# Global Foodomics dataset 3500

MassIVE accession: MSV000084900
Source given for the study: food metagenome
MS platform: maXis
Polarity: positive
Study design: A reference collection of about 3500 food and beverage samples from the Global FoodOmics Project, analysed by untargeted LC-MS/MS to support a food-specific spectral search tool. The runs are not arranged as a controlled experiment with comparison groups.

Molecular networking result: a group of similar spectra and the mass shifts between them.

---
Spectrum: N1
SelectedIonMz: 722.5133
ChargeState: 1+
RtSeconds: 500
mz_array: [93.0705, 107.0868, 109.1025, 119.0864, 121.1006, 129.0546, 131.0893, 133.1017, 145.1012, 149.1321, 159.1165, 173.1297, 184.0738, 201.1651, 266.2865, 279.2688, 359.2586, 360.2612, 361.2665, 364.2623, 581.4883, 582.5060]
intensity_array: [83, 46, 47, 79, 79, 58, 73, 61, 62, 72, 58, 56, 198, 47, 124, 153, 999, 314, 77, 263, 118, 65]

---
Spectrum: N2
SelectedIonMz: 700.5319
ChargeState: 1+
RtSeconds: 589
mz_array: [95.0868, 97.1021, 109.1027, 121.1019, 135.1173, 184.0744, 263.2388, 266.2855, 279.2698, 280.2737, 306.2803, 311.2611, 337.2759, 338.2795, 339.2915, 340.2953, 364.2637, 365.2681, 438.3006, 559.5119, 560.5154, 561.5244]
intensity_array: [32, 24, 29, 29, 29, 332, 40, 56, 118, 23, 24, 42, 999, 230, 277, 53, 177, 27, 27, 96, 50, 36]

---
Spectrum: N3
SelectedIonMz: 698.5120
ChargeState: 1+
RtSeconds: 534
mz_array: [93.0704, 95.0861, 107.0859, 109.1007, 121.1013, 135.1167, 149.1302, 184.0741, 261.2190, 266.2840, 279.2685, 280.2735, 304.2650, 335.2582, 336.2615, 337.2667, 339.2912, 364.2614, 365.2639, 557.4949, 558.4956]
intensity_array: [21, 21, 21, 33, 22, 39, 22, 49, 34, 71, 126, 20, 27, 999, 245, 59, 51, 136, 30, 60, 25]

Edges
N2 - N3: 2.0198 (+H2)
N1 - N3: 24.0013 (+C2)

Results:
N3: Ion C39H73NO7P+, likely [M+H]+ of C39H72NO7P; structure open. Class: Glycerophospholipids.
N2: Ion formula C39H75NO7P+; adduct and structure open. Class: Glycerophospholipids.
N1: Ion formula C41H73NO7P+; adduct and structure open. Class: Glycerophospholipids.
